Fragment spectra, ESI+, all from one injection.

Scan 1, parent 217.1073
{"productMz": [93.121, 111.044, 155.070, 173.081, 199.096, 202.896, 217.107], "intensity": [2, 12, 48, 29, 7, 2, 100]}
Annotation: Best formula C10H16O5 as [M+H]+; not identified further. tR 23 s.
Annotated peaks: 217.107 C10H17O5+ (precursor); 199.096 C10H15O4+ loss of H2O; 173.081 C8H13O4+ loss of C2H4O; 155.070 C8H11O3+ loss of C2H6O2; 111.044 C6H7O2+

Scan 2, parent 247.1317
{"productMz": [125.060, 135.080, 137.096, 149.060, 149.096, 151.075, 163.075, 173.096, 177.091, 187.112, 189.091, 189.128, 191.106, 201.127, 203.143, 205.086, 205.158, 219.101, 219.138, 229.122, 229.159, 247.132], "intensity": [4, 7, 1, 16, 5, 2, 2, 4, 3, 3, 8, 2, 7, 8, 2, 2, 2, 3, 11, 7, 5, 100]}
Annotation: Best ion formula, uncertain: C15H19O3+. tR 378 s.
Annotated peaks: 247.132 C15H19O3+ (precursor); 229.122 C15H17O2+ loss of H2O; 219.138 C14H19O2+ loss of CO; 219.101 C13H15O3+ loss of C2H4; 205.086 C12H13O3+ loss of C3H6; 203.143 C14H19O+ loss of CO2; 201.127 C14H17O+ loss of CH2O2; 191.106 C12H15O2+ loss of C3H4O; 189.128 C13H17O+ loss of C2H2O2; 189.091 C12H13O2+ loss of C3H6O; 187.112 C13H15O+ loss of C2H4O2; 177.091 C11H13O2+ loss of C4H6O; 173.096 C12H13O+ loss of C3H6O2; 163.075 C10H11O2+ loss of C5H8O; 151.075 C9H11O2+ loss of C6H8O; 149.096 C10H13O+ loss of C5H6O2; 149.060 C9H9O2+ loss of C6H10O; 137.096 C9H13O+; 135.080 C9H11O+; 125.060 C7H9O2+

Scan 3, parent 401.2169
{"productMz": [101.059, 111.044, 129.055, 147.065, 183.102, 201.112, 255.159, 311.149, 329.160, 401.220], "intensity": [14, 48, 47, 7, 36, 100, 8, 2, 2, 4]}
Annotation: Composition C20H33O8+; not identified further. Class: Carboxylic acids and derivatives. tR 429 s.
Annotated peaks: 401.220 C20H33O8+ (precursor); 255.159 C14H23O4+; 201.112 C10H17O4+; 183.102 C10H15O3+; 147.065 C6H11O4+; 129.055 C6H9O3+; 111.044 C6H7O2+; 101.059 C5H9O2+

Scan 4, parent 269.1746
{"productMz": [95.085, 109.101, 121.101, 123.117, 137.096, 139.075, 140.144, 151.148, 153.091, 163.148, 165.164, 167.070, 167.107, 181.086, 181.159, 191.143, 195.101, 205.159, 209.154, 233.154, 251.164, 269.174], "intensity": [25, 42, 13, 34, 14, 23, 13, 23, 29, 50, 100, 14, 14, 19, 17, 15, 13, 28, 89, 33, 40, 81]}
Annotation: Composition C15H25O4+; not identified further. tR 293 s.
Annotated peaks: 269.174 C15H25O4+ (precursor); 251.164 C15H23O3+ loss of H2O; 233.154 C15H21O2+ loss of 2 H2O; 209.154 C13H21O2+ loss of C2H4O2; 205.159 C14H21O+ loss of CH2O2 + H2O; 195.101 C11H15O3+ loss of C4H10O; 191.143 C13H19O+ loss of C2H6O3; 181.159 C12H21O+ loss of C3H4O3; 181.086 C10H13O3+ loss of C5H12O; 167.107 C10H15O2+; 167.070 C9H11O3+; 165.164 C12H21+; 163.148 C12H19+; 153.091 C9H13O2+; 151.148 C11H19+; 139.075 C8H11O2+; 137.096 C9H13O+; 123.117 C9H15+; 121.101 C9H13+; 109.101 C8H13+; 95.085 C7H11+

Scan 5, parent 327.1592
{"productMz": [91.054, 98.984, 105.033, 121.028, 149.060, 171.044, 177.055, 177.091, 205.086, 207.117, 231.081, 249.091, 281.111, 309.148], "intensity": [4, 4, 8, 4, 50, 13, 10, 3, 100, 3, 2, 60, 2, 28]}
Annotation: Composition C20H23O4+; not identified further. tR 593 s.
Annotated peaks: 309.148 C20H21O3+ loss of H2O; 249.091 C17H13O2+ loss of C3H10O2; 205.086 C12H13O3+; 177.055 C10H9O3+; 171.044 C11H7O2+; 149.060 C9H9O2+; 121.028 C7H5O2+; 105.033 C7H5O+; 91.054 C7H7+

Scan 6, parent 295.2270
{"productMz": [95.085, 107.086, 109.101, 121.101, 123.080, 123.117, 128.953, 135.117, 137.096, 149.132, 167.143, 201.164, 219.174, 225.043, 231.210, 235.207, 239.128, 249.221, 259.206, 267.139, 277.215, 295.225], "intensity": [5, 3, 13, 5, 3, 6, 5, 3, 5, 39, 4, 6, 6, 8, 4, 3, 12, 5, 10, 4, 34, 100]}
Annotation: Composition C18H31O3+; not identified further. tR 597 s.
Annotated peaks: 295.225 C18H31O3+ (precursor); 277.215 C18H29O2+ loss of H2O; 259.206 C18H27O+ loss of 2 H2O; 249.221 C17H29O+ loss of CH2O2; 231.210 C17H27+ loss of CH2O2 + H2O; 219.174 C15H23O+ loss of C3H8O2; 201.164 C15H21+ loss of C3H10O3; 167.143 C11H19O+; 149.132 C11H17+; 137.096 C9H13O+; 135.117 C10H15+; 123.117 C9H15+; 123.080 C8H11O+; 121.101 C9H13+; 109.101 C8H13+; 107.086 C8H11+; 95.085 C7H11+

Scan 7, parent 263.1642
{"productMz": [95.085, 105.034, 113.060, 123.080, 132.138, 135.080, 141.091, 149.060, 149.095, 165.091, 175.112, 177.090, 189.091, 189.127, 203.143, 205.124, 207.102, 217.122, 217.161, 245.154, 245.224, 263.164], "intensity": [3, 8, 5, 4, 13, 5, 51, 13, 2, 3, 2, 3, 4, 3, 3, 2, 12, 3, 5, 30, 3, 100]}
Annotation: Composition C16H23O3+; not identified further. tR 612 s.
Annotated peaks: 263.164 C16H23O3+ (precursor); 245.154 C16H21O2+ loss of H2O; 217.122 C14H17O2+ loss of C2H6O; 207.102 C12H15O3+ loss of C4H8; 203.143 C14H19O+ loss of C2H4O2; 189.127 C13H17O+ loss of C3H6O2; 189.091 C12H13O2+ loss of C4H10O; 175.112 C12H15O+ loss of C4H8O2; 165.091 C10H13O2+ loss of C6H10O; 149.095 C10H13O+; 149.060 C9H9O2+; 141.091 C8H13O2+; 135.080 C9H11O+; 123.080 C8H11O+; 113.060 C6H9O2+; 105.034 C7H5O+; 95.085 C7H11+

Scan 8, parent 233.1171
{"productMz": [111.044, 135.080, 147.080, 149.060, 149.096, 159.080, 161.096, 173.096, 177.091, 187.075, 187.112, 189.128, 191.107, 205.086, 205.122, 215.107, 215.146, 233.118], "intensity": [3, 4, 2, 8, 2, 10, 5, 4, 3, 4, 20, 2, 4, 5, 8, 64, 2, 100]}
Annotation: Composition C14H17O3+; not identified further. tR 403 s.
Annotated peaks: 233.118 C14H17O3+ (precursor); 215.107 C14H15O2+ loss of H2O; 205.122 C13H17O2+ loss of CO; 205.086 C12H13O3+ loss of C2H4; 191.107 C12H15O2+ loss of C2H2O; 187.112 C13H15O+ loss of CH2O2; 187.075 C12H11O2+ loss of C2H6O; 177.091 C11H13O2+ loss of C3H4O; 173.096 C12H13O+ loss of C2H4O2; 161.096 C11H13O+ loss of C3H4O2; 159.080 C11H11O+ loss of C3H6O2; 149.060 C9H9O2+ loss of C5H8O; 135.080 C9H11O+ loss of C5H6O2; 111.044 C6H7O2+

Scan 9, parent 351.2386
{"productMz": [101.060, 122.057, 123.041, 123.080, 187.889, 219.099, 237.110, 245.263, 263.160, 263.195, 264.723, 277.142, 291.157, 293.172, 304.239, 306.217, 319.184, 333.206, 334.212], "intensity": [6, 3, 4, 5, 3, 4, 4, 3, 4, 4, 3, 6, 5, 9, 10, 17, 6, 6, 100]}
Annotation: Ion C18H31N4O3+; neutral C18H30N4O3, RDBE 6; structure open. tR 368 s.
Annotated peaks: 334.212 C18H28N3O3+ loss of NH3; 306.217 C17H28N3O2+ loss of CH3NO; 123.080 C8H11O+; 101.060 C5H9O2+

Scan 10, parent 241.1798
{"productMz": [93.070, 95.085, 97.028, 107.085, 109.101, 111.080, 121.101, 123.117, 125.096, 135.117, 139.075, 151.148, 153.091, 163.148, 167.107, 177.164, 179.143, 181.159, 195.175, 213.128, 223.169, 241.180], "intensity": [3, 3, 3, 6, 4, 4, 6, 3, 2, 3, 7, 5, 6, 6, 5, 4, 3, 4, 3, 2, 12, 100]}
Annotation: Composition C14H25O3+; not identified further. tR 543 s.
Annotated peaks: 241.180 C14H25O3+ (precursor); 223.169 C14H23O2+ loss of H2O; 195.175 C13H23O+ loss of CH2O2; 181.159 C12H21O+ loss of C2H4O2; 179.143 C12H19O+ loss of C2H6O2; 177.164 C13H21+ loss of CH2O2 + H2O; 167.107 C10H15O2+ loss of C4H10O; 163.148 C12H19+ loss of C2H6O3; 153.091 C9H13O2+ loss of C5H12O; 151.148 C11H19+ loss of C3H6O3; 139.075 C8H11O2+; 135.117 C10H15+; 125.096 C8H13O+; 123.117 C9H15+; 121.101 C9H13+; 111.080 C7H11O+; 109.101 C8H13+; 107.085 C8H11+; 97.028 C5H5O2+; 95.085 C7H11+; 93.070 C7H9+

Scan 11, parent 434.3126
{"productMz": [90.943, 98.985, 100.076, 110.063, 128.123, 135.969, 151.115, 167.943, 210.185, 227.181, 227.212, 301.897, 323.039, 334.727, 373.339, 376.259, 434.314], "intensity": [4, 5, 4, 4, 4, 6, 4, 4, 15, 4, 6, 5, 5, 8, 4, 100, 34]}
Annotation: Composition C23H40N5O3+; not identified further. This ion alone may not settle the call. tR 528 s.
Annotated peaks: 434.314 C23H40N5O3+ (precursor); 376.259 C21H34N3O3+ loss of C2H6N2; 227.212 C13H27N2O+; 210.185 C13H24NO+

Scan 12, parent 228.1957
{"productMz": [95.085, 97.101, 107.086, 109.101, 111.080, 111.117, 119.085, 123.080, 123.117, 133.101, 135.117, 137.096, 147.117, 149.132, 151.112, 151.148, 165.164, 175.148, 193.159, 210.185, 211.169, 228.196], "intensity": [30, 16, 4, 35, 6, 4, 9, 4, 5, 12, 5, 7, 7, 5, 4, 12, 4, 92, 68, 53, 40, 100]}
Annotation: Composition C13H26NO2+; not identified further. Class: Fatty Acyls. tR 352 s.
Annotated peaks: 228.196 C13H26NO2+ (precursor); 211.169 C13H23O2+ loss of NH3; 210.185 C13H24NO+ loss of H2O; 193.159 C13H21O+ loss of H2O + NH3; 175.148 C13H19+ loss of 2 H2O + NH3; 165.164 C12H21+ loss of CH5NO2; 151.148 C11H19+ loss of C2H7NO2; 151.112 C10H15O+ loss of C3H11NO; 149.132 C11H17+ loss of C2H9NO2; 147.117 C11H15+ loss of C2H11NO2; 135.117 C10H15+ loss of C3H11NO2; 133.101 C10H13+ loss of C3H13NO2; 123.117 C9H15+; 123.080 C8H11O+; 119.085 C9H11+; 111.117 C8H15+; 111.080 C7H11O+; 109.101 C8H13+; 97.101 C7H13+; 95.085 C7H11+

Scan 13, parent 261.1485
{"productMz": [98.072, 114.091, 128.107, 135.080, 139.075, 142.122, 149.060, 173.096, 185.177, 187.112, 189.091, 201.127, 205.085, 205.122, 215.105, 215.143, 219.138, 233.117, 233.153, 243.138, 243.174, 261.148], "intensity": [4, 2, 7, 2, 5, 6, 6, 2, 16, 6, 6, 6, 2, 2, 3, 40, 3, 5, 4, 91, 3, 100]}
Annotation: Ion C16H21O3+, likely [M+H]+ of C16H20O3; structure open. tR 579 s.
Annotated peaks: 261.148 C16H21O3+ (precursor); 243.138 C16H19O2+ loss of H2O; 233.117 C14H17O3+ loss of C2H4; 215.143 C15H19O+ loss of CH2O2; 201.127 C14H17O+ loss of C2H4O2; 189.091 C12H13O2+ loss of C4H8O; 187.112 C13H15O+ loss of C3H6O2; 149.060 C9H9O2+; 139.075 C8H11O2+

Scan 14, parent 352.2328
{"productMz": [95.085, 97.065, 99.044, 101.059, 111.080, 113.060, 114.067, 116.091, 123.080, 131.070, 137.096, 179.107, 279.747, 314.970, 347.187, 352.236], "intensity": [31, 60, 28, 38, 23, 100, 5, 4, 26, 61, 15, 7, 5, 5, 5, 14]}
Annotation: Ion C16H34NO7+, likely [M+NH4]+ of C16H30O7; structure open. tR 258 s.
Annotated peaks: 352.236 C16H34NO7+ (precursor); 179.107 C11H15O2+; 137.096 C9H13O+; 131.070 C6H11O3+; 123.080 C8H11O+; 113.060 C6H9O2+; 111.080 C7H11O+; 101.059 C5H9O2+; 99.044 C5H7O2+; 97.065 C6H9O+; 95.085 C7H11+

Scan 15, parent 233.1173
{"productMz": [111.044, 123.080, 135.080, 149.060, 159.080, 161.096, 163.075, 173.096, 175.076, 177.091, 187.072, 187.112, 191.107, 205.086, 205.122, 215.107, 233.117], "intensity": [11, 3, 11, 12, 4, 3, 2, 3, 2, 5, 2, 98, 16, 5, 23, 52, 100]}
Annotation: Ion C14H17O3+, likely [M+H]+ of C14H16O3; structure open. tR 338 s.
Annotated peaks: 233.117 C14H17O3+ (precursor); 215.107 C14H15O2+ loss of H2O; 205.122 C13H17O2+ loss of CO; 205.086 C12H13O3+ loss of C2H4; 191.107 C12H15O2+ loss of C2H2O; 187.112 C13H15O+ loss of CH2O2; 177.091 C11H13O2+ loss of C3H4O; 159.080 C11H11O+ loss of C3H6O2; 149.060 C9H9O2+ loss of C5H8O; 135.080 C9H11O+ loss of C5H6O2; 111.044 C6H7O2+

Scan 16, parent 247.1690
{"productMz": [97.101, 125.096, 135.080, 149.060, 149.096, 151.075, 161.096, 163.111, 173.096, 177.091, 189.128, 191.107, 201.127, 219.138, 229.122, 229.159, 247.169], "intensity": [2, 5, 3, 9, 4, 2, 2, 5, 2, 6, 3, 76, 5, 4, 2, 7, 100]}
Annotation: Composition C16H23O2+; not identified further. tR 561 s.
Annotated peaks: 247.169 C16H23O2+ (precursor); 229.159 C16H21O+ loss of H2O; 219.138 C14H19O2+ loss of C2H4; 201.127 C14H17O+ loss of C2H6O; 191.107 C12H15O2+ loss of C4H8; 177.091 C11H13O2+ loss of C5H10; 163.111 C11H15O+ loss of C5H8O; 149.096 C10H13O+ loss of C6H10O; 149.060 C9H9O2+ loss of C7H14; 135.080 C9H11O+; 125.096 C8H13O+

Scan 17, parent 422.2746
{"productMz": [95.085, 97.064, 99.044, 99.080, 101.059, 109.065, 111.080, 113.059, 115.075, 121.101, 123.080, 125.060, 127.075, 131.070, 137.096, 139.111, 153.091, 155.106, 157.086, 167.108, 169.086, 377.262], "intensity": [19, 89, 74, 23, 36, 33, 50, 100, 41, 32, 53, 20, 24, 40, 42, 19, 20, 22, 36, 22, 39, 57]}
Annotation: Ion C20H40NO8+, likely [M+NH4]+ of C20H36O8; structure open. tR 190 s.
Annotated peaks: 169.086 C9H13O3+; 157.086 C8H13O3+; 155.106 C9H15O2+; 153.091 C9H13O2+; 139.111 C9H15O+; 137.096 C9H13O+; 131.070 C6H11O3+; 127.075 C7H11O2+; 125.060 C7H9O2+; 123.080 C8H11O+; 121.101 C9H13+; 115.075 C6H11O2+; 113.059 C6H9O2+; 111.080 C7H11O+; 109.065 C7H9O+; 101.059 C5H9O2+; 99.080 C6H11O+; 99.044 C5H7O2+; 97.064 C6H9O+; 95.085 C7H11+

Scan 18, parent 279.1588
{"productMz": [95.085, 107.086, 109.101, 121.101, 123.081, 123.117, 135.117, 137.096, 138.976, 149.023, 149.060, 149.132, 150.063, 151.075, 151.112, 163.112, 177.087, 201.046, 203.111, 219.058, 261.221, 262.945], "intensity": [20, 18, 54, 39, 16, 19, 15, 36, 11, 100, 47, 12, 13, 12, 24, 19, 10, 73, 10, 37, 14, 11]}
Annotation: Ion C16H23O4+, likely [M+H]+ of C16H22O4; structure open. Class: Benzene and substituted derivatives. tR 497 s.
Annotated peaks: 163.112 C11H15O+; 151.112 C10H15O+; 151.075 C9H11O2+; 149.132 C11H17+; 149.060 C9H9O2+; 149.023 C8H5O3+; 137.096 C9H13O+; 135.117 C10H15+; 123.117 C9H15+; 123.081 C8H11O+; 121.101 C9H13+; 109.101 C8H13+; 107.086 C8H11+; 95.085 C7H11+

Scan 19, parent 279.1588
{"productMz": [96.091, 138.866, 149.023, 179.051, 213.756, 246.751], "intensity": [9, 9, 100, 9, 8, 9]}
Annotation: Ion C16H23O4+, likely [M+H]+ of C16H22O4; structure open. Class: Benzene and substituted derivatives. tR 10 s.
Possible structures for C16H22O4 [M+H]+ (probability): Diisobutyl phthalate, CC(C)COC(=O)c1ccccc1C(=O)OCC(C)C 0.30; Octyl hydrogen phthalate, CCCCCCCCOC(=O)c1ccccc1C(=O)O 0.06; Dibutyl phthalate, CCCCOC(=O)c1ccccc1C(=O)OCCCC 0.05; none of these 0.59
Annotated peaks: 149.023 C8H5O3+

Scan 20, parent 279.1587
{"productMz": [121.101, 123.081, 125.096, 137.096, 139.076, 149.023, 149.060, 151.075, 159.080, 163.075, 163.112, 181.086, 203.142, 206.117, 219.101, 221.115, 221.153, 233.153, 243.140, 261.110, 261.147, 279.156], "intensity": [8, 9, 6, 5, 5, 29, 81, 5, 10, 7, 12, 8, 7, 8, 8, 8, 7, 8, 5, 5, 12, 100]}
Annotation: Composition C16H23O4+; not identified further. tR 325 s.
Annotated peaks: 279.156 C16H23O4+ (precursor); 233.153 C15H21O2+ loss of CH2O2; 221.153 C14H21O2+ loss of C2H2O2; 219.101 C13H15O3+ loss of C3H8O; 203.142 C14H19O+ loss of C2H4O3; 181.086 C10H13O3+ loss of C6H10O; 163.112 C11H15O+; 163.075 C10H11O2+; 159.080 C11H11O+; 151.075 C9H11O2+; 149.060 C9H9O2+; 149.023 C8H5O3+; 137.096 C9H13O+; 125.096 C8H13O+; 123.081 C8H11O+; 121.101 C9H13+

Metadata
Sample origin: Homo sapiens
Mass spectrometer: LTQ Orbitrap Velos
Study design: Primary human lung fibroblasts were infected with recombinant MERS coronavirus (icMERS-CoV) or mock-infected, and cells were collected over a 0 to 48 h time course for lipidomics. The design compares infected with time-matched mock cells, with five replicates per condition.
Sample metadata: material: primary lung fibroblasts; treatment: mock infection (no virus); method: lipidomics LC-MS/MS, positive mode, HSS T3, LTQ Orbitrap Velos; time: 0 h
Title: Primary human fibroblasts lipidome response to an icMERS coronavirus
